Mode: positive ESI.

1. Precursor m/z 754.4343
dominant: m/z 229.155 [C11H21N2O3+] 70.065 [C4H8N+]
intermediate: m/z 72.081 [C4H10N+] 171.113 [C8H15N2O2+] 199.107 [C9H15N2O3+] 328.187 [C15H26N3O5+] 185.164 [C10H21N2O+] 314.134 [C13H20N3O6+] 296.124 [C13H18N3O5+] 181.097 [C9H13N2O2+] 213.159 [C11H21N2O2+] 74.060 [C3H8NO+] 340.186 [C16H26N3O5+] 213.087 [C9H13N2O4+] 230.159 86.096 [C5H12N+]
minor: m/z 209.092 [C10H13N2O3+]
Annotation?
Ion C35H60N7O11+, likely [M+H]+ of C35H59N7O11; structure open. (p = 0.97). RT = 3.4 min

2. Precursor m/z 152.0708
dominant: m/z 138.055 [C7H8NO2+ (loss of CH2)] 110.060 [C6H8NO+ (loss of C2H2O)] 152.070 [C8H10NO2+ precursor]
minor: m/z 139.059
Which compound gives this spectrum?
Ion C8H10NO2+, likely [M+H]+ of C8H9NO2; structure open. Class: Pyridines and derivatives. (p = 0.90). RT = 3.4 min.
Structure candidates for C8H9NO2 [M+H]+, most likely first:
  methyl 6-methylpyridine-2-carboxylate, COC(=O)c1cccc(C)n1: 12%
  methyl 4-methylpyridine-2-carboxylate, COC(=O)c1cc(C)ccn1: 5%
  methyl 5-methylpyridine-2-carboxylate, COC(=O)c1ccc(C)cn1: 4%
  none of these: 79%

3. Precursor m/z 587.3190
dominant: m/z 70.065 [C4H8N+] 302.171 [C13H24N3O5+] 185.092 [C8H13N2O3+] 205.118 [C8H17N2O4+]
intermediate: m/z 157.097 [C7H13N2O2+] 258.160 [C15H20N3O+] 241.133 [C15H17N2O+] 186.128 [C13H16N+]
minor: m/z 284.160 [C13H22N3O4+] 130.065 [C9H8N+] 167.081 [C8H11N2O2+] 203.102 [C8H15N2O4+] 213.138 [C14H17N2+] 303.174 187.087 [C11H11N2O+]
Identity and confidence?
The ion is C29H43N6O7+. Class: Polypeptides. (p = 0.98). RT = 3.4 min

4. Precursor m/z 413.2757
dominant: m/z 229.154 [C11H21N2O3+] 70.065 [C4H8N+]
intermediate: m/z 157.133 [C8H17N2O+] 86.096 [C5H12N+] 230.158 185.128 [C9H17N2O2+]
minor: m/z 183.149 [C10H19N2O+]
Annotation?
Ion C20H37N4O5+, likely [M+H]+ of C20H36N4O5; structure open. Class: Polypeptides. (p = 0.99). RT = 3.5 min

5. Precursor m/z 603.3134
dominant: m/z 203.102 [C8H15N2O4+] 258.160 [C15H20N3O+] 86.096 [C5H12N+] 301.173 159.092 [C10H11N2+] 70.065 [C4H8N+] 141.102 [C7H13N2O+] 300.170 [C17H22N3O2+] 201.123 [C9H17N2O3+] 204.106 241.133 [C15H17N2O+] 384.155 [C20H22N3O5+] 273.179 187.086 [C11H11N2O+] 72.081 [C4H10N+] 272.176 [C16H22N3O+] 130.065 [C9H8N+]
intermediate: m/z 401.182 [C20H25N4O5+] 286.155 [C16H20N3O2+] 366.144 [C20H20N3O4+] 142.106 186.128 [C13H16N+] 213.139 [C14H17N2+] 170.060 [C11H8NO+] 302.173 229.117 [C8H15N5O3+•] 188.090 132.081 [C9H10N+]
Which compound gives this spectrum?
Ion C29H43N6O8+, likely [M+H]+ of C29H42N6O8; structure open. (p = 0.99). RT = 3.5 min

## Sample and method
Species named by the depositors: Mammalia
Acquired on: Q Exactive
Sample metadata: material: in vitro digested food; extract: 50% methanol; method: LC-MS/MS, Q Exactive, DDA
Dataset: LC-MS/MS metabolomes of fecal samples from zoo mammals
Tags: Feces
